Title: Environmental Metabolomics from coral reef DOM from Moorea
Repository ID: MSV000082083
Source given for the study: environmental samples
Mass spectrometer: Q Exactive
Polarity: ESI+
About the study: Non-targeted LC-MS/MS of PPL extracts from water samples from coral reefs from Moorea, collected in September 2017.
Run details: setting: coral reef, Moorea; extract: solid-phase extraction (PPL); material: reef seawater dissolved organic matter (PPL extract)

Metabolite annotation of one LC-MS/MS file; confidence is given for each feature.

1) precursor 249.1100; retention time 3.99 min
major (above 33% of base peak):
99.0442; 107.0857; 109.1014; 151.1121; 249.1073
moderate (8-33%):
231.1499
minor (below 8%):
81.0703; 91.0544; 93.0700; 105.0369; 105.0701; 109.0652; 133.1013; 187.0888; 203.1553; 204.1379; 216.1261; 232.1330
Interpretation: Ion formula C12H18NaO4+; adduct and structure open. This ion alone may not settle the call.
Annotated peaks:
  249.1073 = C12H18NaO4+ precursor
  151.1121 = C10H15O+ (loss of C2H3NaO3)
  133.1013 = C10H13+
  109.1014 = C8H13+
  107.0857 = C8H11+
  99.0442 = C5H7O2+
  93.0700 = C7H9+

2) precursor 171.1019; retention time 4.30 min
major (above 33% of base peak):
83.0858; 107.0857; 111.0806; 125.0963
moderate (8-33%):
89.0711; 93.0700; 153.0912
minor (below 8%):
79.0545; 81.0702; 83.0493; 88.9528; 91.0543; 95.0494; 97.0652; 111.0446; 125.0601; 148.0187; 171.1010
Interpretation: Ion formula C9H15O3+; adduct and structure open.
Annotated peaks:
  171.1010 = C9H15O3+ precursor
  153.0912 = C9H13O2+ (loss of H2O)
  125.0963 = C8H13O+ (loss of CH2O2)
  111.0806 = C7H11O+ (loss of C2H4O2)
  107.0857 = C8H11+ (loss of CH2O2 + H2O)
  93.0700 = C7H9+ (loss of C2H6O3)
  83.0858 = C6H11+ (loss of C3H4O3)

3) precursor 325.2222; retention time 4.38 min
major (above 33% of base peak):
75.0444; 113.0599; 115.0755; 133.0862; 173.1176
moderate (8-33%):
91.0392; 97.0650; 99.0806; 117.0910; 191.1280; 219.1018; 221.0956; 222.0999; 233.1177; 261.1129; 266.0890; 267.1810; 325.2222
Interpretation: Likely formula C15H32O7 ([M+H]+, ion C15H33O7+).
Annotated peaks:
  325.2222 = C15H33O7+ precursor
  267.1810 = C12H27O6+ (loss of C3H6O)
  191.1280 = C9H19O4+
  173.1176 = C9H17O3+
  133.0862 = C6H13O3+
  117.0910 = C6H13O2+
  115.0755 = C6H11O2+
  113.0599 = C6H9O2+
  99.0806 = C6H11O+
  97.0650 = C6H9O+
  91.0392 = C3H7O3+
  75.0444 = C3H7O2+

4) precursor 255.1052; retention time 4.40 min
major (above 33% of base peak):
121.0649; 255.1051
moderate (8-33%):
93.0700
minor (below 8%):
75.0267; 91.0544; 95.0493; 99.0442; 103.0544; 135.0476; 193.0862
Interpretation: Ion formula C13H19O3S+; adduct and structure open.
Annotated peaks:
  255.1051 = C13H19O3S+ precursor
  121.0649 = C8H9O+
  99.0442 = C5H7O2+
  93.0700 = C7H9+
  91.0544 = C7H7+

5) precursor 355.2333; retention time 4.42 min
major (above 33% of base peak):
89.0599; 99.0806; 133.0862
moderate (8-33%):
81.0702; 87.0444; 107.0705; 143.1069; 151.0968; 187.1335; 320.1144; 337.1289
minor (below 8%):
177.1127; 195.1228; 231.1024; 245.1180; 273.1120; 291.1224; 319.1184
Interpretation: Likely formula C16H34O8 ([M+H]+, ion C16H35O8+).
Annotated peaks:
  195.1228 = C8H19O5+
  187.1335 = C10H19O3+
  177.1127 = C8H17O4+
  151.0968 = C6H15O4+
  143.1069 = C8H15O2+
  133.0862 = C6H13O3+
  107.0705 = C4H11O3+
  99.0806 = C6H11O+
  89.0599 = C4H9O2+
  87.0444 = C4H7O2+
  81.0702 = C6H9+

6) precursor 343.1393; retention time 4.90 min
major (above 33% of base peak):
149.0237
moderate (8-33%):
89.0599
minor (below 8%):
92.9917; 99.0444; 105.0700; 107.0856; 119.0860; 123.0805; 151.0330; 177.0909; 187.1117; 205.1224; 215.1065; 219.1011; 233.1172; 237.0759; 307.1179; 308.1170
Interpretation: Likely formula C16H22O8 ([M+H]+, ion C16H23O8+).
Annotated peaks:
  149.0237 = C8H5O3+
  89.0599 = C4H9O2+
Structure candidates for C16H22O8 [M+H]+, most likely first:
  bis[2-(2-hydroxyethoxy)ethyl] benzene-1,2-dicarboxylate, O=C(OCCOCCO)c1ccccc1C(=O)OCCOCCO: 35%
  not listed: 65%

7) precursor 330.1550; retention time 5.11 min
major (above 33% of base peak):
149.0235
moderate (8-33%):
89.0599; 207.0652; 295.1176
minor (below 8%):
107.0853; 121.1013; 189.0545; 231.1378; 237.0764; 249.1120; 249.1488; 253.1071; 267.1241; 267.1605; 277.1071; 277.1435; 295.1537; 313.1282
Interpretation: Likely formula C15H20O7 ([M+NH4]+, ion C15H24NO7+). Class: Benzene and substituted derivatives.
Annotated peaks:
  313.1282 = C15H21O7+ (loss of NH3)
  295.1176 = C15H19O6+ (loss of H2O + NH3)
  253.1071 = C13H17O5+ (loss of C2H7NO2)
  249.1120 = C14H17O4+ (loss of CH7NO3)
  149.0235 = C8H5O3+
  89.0599 = C4H9O2+

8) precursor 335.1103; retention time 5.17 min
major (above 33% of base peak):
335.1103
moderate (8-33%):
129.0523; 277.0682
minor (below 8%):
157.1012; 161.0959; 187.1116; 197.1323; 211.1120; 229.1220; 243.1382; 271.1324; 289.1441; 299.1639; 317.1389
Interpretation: Likely formula C15H20O7 ([M+Na]+, ion C15H20NaO7+).
Annotated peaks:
  335.1103 = C15H20NaO7+ precursor
  277.0682 = C12H14NaO6+ (loss of C3H6O)
  129.0523 = C4H10NaO3+

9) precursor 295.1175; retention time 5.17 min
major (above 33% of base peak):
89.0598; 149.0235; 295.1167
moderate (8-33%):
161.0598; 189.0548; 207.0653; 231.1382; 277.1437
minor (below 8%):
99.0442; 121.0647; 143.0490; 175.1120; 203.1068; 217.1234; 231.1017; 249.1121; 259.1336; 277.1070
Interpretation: Ion formula C15H19O6+; adduct and structure open. Co-elutes with 7, which gives this ion as a fragment: possibly formed in the source.
Annotated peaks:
  295.1167 = C15H19O6+ precursor
  277.1070 = C15H17O5+ (loss of H2O)
  249.1121 = C14H17O4+ (loss of CH2O2)
  231.1017 = C14H15O3+ (loss of CH2O2 + H2O)
  217.1234 = C14H17O2+ (loss of CH2O4)
  207.0653 = C11H11O4+ (loss of C4H8O2)
  203.1068 = C13H15O2+ (loss of C2H4O4)
  189.0548 = C11H9O3+
  175.1120 = C12H15O+
  161.0598 = C10H9O2+
  149.0235 = C8H5O3+
  143.0490 = C10H7O+
  121.0647 = C8H9O+
  99.0442 = C5H7O2+
  89.0598 = C4H9O2+

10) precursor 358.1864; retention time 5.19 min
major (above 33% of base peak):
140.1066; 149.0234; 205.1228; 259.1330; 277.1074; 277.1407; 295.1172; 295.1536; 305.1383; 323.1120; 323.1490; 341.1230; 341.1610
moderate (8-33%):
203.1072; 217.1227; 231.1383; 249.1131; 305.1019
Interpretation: Ion formula C17H28NO7+; adduct and structure open.
Annotated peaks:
  341.1610 = C17H25O7+ (loss of NH3)
  323.1490 = C17H23O6+ (loss of H2O + NH3)
  305.1383 = C17H21O5+ (loss of 2 H2O + NH3)
  295.1536 = C16H23O5+ (loss of CH5NO2)
  295.1172 = C15H19O6+ (loss of C2H9NO)
  277.1074 = C15H17O5+ (loss of C2H11NO2)
  259.1330 = C16H19O3+ (loss of CH9NO4)
  249.1131 = C14H17O4+
  231.1383 = C15H19O2+
  217.1227 = C14H17O2+
  205.1228 = C13H17O2+
  149.0234 = C8H5O3+

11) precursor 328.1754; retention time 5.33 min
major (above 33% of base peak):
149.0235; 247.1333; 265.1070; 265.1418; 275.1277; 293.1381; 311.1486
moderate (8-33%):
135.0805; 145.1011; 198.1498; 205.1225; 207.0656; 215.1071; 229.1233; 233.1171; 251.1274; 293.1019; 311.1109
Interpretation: Ion formula C16H26NO6+; adduct and structure open.
Annotated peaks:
  311.1486 = C16H23O6+ (loss of NH3)
  293.1381 = C16H21O5+ (loss of H2O + NH3)
  275.1277 = C16H19O4+ (loss of 2 H2O + NH3)
  265.1070 = C14H17O5+ (loss of C2H9NO)
  251.1274 = C14H19O4+ (loss of C2H7NO2)
  247.1333 = C15H19O3+ (loss of CH7NO3)
  233.1171 = C14H17O3+ (loss of C2H9NO3)
  229.1233 = C15H17O2+ (loss of CH9NO4)
  215.1071 = C14H15O2+
  205.1225 = C13H17O2+
  198.1498 = C11H20NO2+
  149.0235 = C8H5O3+
  145.1011 = C11H13+
  135.0805 = C9H11O+

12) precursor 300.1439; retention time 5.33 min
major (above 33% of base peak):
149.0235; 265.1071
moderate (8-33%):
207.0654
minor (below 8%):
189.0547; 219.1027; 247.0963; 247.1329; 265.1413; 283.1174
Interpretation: Likely formula C14H18O6 ([M+NH4]+, ion C14H22NO6+). Class: Benzene and substituted derivatives.
Annotated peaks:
  265.1071 = C14H17O5+ (loss of H2O + NH3)
  207.0654 = C11H11O4+ (loss of C3H11NO2)
  149.0235 = C8H5O3+
Structure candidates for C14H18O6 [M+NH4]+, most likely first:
  bis(2-hydroxypropyl) benzene-1,2-dicarboxylate, CC(O)COC(=O)c1ccccc1C(=O)OCC(C)O: 20%
  bis(2-hydroxypropyl) benzene-1,3-dicarboxylate, CC(O)COC(=O)c1cccc(C(=O)OCC(C)O)c1: 3%
  not listed: 77%

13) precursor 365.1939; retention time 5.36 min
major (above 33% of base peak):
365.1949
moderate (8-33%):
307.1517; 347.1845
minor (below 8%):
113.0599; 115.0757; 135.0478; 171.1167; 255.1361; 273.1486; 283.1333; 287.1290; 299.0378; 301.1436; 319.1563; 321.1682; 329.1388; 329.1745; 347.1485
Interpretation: Likely formula C18H30O6 ([M+Na]+, ion C18H30NaO6+).
Annotated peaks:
  365.1949 = C18H30NaO6+ precursor
  347.1845 = C18H28NaO5+ (loss of H2O)
  321.1682 = C16H26NaO5+ (loss of C2H4O)
  307.1517 = C15H24NaO5+ (loss of C3H6O)
  273.1486 = C17H21O3+ (loss of CH9NaO3)
  171.1167 = C13H15+
  115.0757 = C6H11O2+
  113.0599 = C6H9O2+

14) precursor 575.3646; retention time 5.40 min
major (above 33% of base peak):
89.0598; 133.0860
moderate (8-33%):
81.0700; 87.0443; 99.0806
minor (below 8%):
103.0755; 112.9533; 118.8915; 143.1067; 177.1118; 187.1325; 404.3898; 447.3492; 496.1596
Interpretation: Likely formula C26H54O13 ([M+H]+, ion C26H55O13+). Class: Organooxygen compounds.
Annotated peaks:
  187.1325 = C10H19O3+
  177.1118 = C8H17O4+
  143.1067 = C8H15O2+
  133.0860 = C6H13O3+
  99.0806 = C6H11O+
  89.0598 = C4H9O2+
  87.0443 = C4H7O2+
  81.0700 = C6H9+
Structure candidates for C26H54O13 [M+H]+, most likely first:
  CCC(CO)(COCCOCCOCCOCCOCCO)COCCOCCOCCOCCOCCO (in silico): 11%
  not listed: 89%

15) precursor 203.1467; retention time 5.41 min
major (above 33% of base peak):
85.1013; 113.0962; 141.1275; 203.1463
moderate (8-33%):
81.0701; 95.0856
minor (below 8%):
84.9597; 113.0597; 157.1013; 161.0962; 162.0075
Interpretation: Ion formula probably C11H23OS+.
Annotated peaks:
  203.1463 = C11H23OS+ precursor
  141.1275 = C9H17O+ (loss of C2H6S)
  113.0962 = C7H13O+ (loss of C4H10S)
  95.0856 = C7H11+
  85.1013 = C6H13+
  81.0701 = C6H9+

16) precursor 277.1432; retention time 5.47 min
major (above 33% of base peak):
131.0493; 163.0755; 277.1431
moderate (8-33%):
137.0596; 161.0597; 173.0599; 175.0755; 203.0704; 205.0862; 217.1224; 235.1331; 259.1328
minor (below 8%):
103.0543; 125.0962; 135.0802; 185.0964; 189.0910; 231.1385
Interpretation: Ion formula C16H21O4+; adduct and structure open.
Annotated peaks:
  277.1431 = C16H21O4+ precursor
  259.1328 = C16H19O3+ (loss of H2O)
  235.1331 = C14H19O3+ (loss of C2H2O)
  231.1385 = C15H19O2+ (loss of CH2O2)
  217.1224 = C14H17O2+ (loss of C2H4O2)
  205.0862 = C12H13O3+ (loss of C4H8O)
  203.0704 = C12H11O3+ (loss of C4H10O)
  189.0910 = C12H13O2+ (loss of C4H8O2)
  185.0964 = C13H13O+ (loss of C3H8O3)
  175.0755 = C11H11O2+
  173.0599 = C11H9O2+
  163.0755 = C10H11O2+
  161.0597 = C10H9O2+
  137.0596 = C8H9O2+
  135.0802 = C9H11O+
  131.0493 = C9H7O+
  125.0962 = C8H13O+

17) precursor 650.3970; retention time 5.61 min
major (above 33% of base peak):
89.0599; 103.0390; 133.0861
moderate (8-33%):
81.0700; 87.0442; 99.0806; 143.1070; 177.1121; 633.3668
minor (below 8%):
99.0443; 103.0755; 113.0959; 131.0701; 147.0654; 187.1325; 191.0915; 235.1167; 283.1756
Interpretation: Likely formula C28H56O15 ([M+NH4]+, ion C28H60NO15+).
Annotated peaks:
  187.1325 = C10H19O3+
  177.1121 = C8H17O4+
  147.0654 = C6H11O4+
  143.1070 = C8H15O2+
  133.0861 = C6H13O3+
  131.0701 = C6H11O3+
  103.0755 = C5H11O2+
  103.0390 = C4H7O3+
  99.0806 = C6H11O+
  89.0599 = C4H9O2+
  87.0442 = C4H7O2+
  81.0700 = C6H9+

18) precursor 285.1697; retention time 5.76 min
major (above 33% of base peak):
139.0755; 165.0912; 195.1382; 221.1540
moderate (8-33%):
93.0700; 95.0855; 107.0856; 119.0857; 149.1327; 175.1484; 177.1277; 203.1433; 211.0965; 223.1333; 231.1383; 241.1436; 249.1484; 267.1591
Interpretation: Ion formula C15H25O5+; adduct and structure open.
Annotated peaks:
  267.1591 = C15H23O4+ (loss of H2O)
  249.1484 = C15H21O3+ (loss of 2 H2O)
  241.1436 = C13H21O4+ (loss of C2H4O)
  231.1383 = C15H19O2+ (loss of 3 H2O)
  223.1333 = C13H19O3+ (loss of C2H6O2)
  221.1540 = C14H21O2+ (loss of CH2O2 + H2O)
  211.0965 = C11H15O4+ (loss of C4H10O)
  203.1433 = C14H19O+ (loss of CH6O4)
  195.1382 = C12H19O2+ (loss of C3H6O3)
  177.1277 = C12H17O+
  175.1484 = C13H19+
  165.0912 = C10H13O2+
  149.1327 = C11H17+
  139.0755 = C8H11O2+
  119.0857 = C9H11+
  107.0856 = C8H11+
  95.0855 = C7H11+
  93.0700 = C7H9+

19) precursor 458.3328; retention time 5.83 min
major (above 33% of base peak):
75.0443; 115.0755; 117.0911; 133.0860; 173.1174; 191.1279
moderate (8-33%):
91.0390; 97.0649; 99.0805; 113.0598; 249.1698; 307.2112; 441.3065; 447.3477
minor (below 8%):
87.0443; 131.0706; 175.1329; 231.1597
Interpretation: Likely formula C21H44O9 ([M+NH4]+, ion C21H48NO9+). Class: Organooxygen compounds.
Annotated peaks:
  441.3065 = C21H45O9+ (loss of NH3)
  249.1698 = C12H25O5+
  191.1279 = C9H19O4+
  175.1329 = C9H19O3+
  173.1174 = C9H17O3+
  133.0860 = C6H13O3+
  117.0911 = C6H13O2+
  115.0755 = C6H11O2+
  113.0598 = C6H9O2+
  99.0805 = C6H11O+
  97.0649 = C6H9O+
  91.0390 = C3H7O3+
  87.0443 = C4H7O2+
  75.0443 = C3H7O2+

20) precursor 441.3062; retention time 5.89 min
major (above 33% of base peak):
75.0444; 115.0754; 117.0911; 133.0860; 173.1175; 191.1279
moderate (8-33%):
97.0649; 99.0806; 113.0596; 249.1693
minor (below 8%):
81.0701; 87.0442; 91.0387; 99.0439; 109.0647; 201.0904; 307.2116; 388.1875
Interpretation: Likely formula C21H44O9 ([M+H]+, ion C21H45O9+). Class: Organooxygen compounds.
Annotated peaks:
  307.2116 = C15H31O6+
  249.1693 = C12H25O5+
  201.0904 = C13H13O2+
  191.1279 = C9H19O4+
  173.1175 = C9H17O3+
  133.0860 = C6H13O3+
  117.0911 = C6H13O2+
  115.0754 = C6H11O2+
  113.0596 = C6H9O2+
  109.0647 = C7H9O+
  99.0806 = C6H11O+
  99.0439 = C5H7O2+
  97.0649 = C6H9O+
  91.0387 = C3H7O3+
  87.0442 = C4H7O2+
  81.0701 = C6H9+
  75.0444 = C3H7O2+

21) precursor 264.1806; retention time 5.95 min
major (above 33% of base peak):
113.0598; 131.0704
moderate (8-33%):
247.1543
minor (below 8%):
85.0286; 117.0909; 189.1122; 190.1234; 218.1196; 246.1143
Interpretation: Likely formula C12H22O5 ([M+NH4]+, ion C12H26NO5+).
Annotated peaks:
  247.1543 = C12H23O5+ (loss of NH3)
  189.1122 = C9H17O4+ (loss of C3H9NO)
  131.0704 = C6H11O3+
  113.0598 = C6H9O2+

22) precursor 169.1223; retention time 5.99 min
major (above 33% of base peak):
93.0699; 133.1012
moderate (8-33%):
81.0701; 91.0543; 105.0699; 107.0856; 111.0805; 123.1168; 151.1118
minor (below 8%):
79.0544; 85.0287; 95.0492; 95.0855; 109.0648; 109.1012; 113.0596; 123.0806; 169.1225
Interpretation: Likely formula C10H16O2 ([M+H]+, ion C10H17O2+).
Annotated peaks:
  169.1225 = C10H17O2+ precursor
  151.1118 = C10H15O+ (loss of H2O)
  133.1012 = C10H13+ (loss of 2 H2O)
  123.1168 = C9H15+ (loss of CH2O2)
  111.0805 = C7H11O+ (loss of C3H6O)
  109.1012 = C8H13+ (loss of C2H4O2)
  107.0856 = C8H11+ (loss of C2H6O2)
  105.0699 = C8H9+ (loss of C2H8O2)
  93.0699 = C7H9+ (loss of C3H8O2)
  91.0543 = C7H7+ (loss of C3H10O2)
  81.0701 = C6H9+ (loss of C4H8O2)

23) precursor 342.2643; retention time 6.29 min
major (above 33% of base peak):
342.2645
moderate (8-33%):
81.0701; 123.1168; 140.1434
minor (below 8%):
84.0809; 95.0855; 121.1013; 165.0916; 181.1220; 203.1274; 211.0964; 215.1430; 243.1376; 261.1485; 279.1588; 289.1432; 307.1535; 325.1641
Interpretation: Ion formula C19H36NO4+; adduct and structure open. Class: Fatty Acyls.
Annotated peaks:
  342.2645 = C19H36NO4+ precursor
  203.1274 = C10H19O4+
  181.1220 = C11H17O2+
  165.0916 = C10H13O2+
  140.1434 = C9H18N+
  123.1168 = C9H15+
  121.1013 = C9H13+
  95.0855 = C7H11+
  84.0809 = C5H10N+
  81.0701 = C6H9+

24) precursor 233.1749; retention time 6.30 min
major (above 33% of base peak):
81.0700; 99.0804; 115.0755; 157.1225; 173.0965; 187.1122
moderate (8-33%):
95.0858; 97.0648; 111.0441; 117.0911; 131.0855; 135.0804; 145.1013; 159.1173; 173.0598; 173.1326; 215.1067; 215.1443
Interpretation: Ion formula C12H25O4+; adduct and structure open.
Annotated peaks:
  157.1225 = C9H17O2+ (loss of C3H8O2)
  145.1013 = C11H13+ (loss of CH12O4)
  135.0804 = C9H11O+ (loss of C3H14O3)
  131.0855 = C10H11+
  117.0911 = C6H13O2+
  115.0755 = C6H11O2+
  111.0441 = C6H7O2+
  99.0804 = C6H11O+
  97.0648 = C6H9O+
  95.0858 = C7H11+
  81.0700 = C6H9+

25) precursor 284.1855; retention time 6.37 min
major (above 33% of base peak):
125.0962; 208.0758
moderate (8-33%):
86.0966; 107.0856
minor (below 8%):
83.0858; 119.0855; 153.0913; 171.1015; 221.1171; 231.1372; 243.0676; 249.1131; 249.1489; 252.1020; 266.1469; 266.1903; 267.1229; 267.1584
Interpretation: Ion formula C15H26NO4+; adduct and structure open.
Annotated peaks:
  267.1584 = C15H23O4+ (loss of NH3)
  249.1489 = C15H21O3+ (loss of H2O + NH3)
  171.1015 = C9H15O3+
  153.0913 = C9H13O2+
  125.0962 = C8H13O+
  107.0856 = C8H11+
  86.0966 = C5H12N+

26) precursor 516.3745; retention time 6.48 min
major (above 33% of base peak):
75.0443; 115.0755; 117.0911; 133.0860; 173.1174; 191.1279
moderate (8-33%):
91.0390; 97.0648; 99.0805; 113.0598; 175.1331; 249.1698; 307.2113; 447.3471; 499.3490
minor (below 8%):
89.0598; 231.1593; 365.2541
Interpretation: Likely formula C24H50O10 ([M+NH4]+, ion C24H54NO10+).
Annotated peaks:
  499.3490 = C24H51O10+ (loss of NH3)
  249.1698 = C12H25O5+
  231.1593 = C12H23O4+
  191.1279 = C9H19O4+
  175.1331 = C9H19O3+
  173.1174 = C9H17O3+
  133.0860 = C6H13O3+
  117.0911 = C6H13O2+
  115.0755 = C6H11O2+
  113.0598 = C6H9O2+
  99.0805 = C6H11O+
  97.0648 = C6H9O+
  91.0390 = C3H7O3+
  89.0598 = C4H9O2+
  75.0443 = C3H7O2+

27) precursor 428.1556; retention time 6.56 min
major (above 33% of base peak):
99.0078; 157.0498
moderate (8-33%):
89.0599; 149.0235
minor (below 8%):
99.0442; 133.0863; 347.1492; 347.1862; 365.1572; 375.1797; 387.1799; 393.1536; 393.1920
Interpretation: Likely formula C19H22O10 ([M+NH4]+, ion C19H26NO10+). This ion alone may not settle the call.
Annotated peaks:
  157.0498 = C7H9O4+
  149.0235 = C8H5O3+
  99.0078 = C4H3O3+
  89.0599 = C4H9O2+

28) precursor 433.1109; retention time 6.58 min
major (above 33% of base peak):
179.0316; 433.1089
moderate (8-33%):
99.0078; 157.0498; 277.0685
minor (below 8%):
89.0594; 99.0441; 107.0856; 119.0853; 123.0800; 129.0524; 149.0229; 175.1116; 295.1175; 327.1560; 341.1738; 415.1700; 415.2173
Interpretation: Likely formula C19H22O10 ([M+Na]+, ion C19H22NaO10+).
Annotated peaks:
  433.1089 = C19H22NaO10+ precursor
  295.1175 = C15H19O6+
  277.0685 = C12H14NaO6+
  179.0316 = C7H8NaO4+
  157.0498 = C7H9O4+
  129.0524 = C4H10NaO3+
  99.0078 = C4H3O3+

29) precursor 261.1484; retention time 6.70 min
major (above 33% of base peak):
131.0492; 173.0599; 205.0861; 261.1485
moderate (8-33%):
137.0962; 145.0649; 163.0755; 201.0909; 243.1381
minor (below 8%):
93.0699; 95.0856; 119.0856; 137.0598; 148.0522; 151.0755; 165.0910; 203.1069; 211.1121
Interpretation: Ion formula C16H21O3+; adduct and structure open.
Annotated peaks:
  261.1485 = C16H21O3+ precursor
  243.1381 = C16H19O2+ (loss of H2O)
  211.1121 = C15H15O+ (loss of CH6O2)
  205.0861 = C12H13O3+ (loss of C4H8)
  203.1069 = C13H15O2+ (loss of C3H6O)
  201.0909 = C13H13O2+ (loss of C3H8O)
  173.0599 = C11H9O2+ (loss of C5H12O)
  163.0755 = C10H11O2+ (loss of C6H10O)
  145.0649 = C10H9O+
  137.0962 = C9H13O+
  137.0598 = C8H9O2+
  131.0492 = C9H7O+
  95.0856 = C7H11+
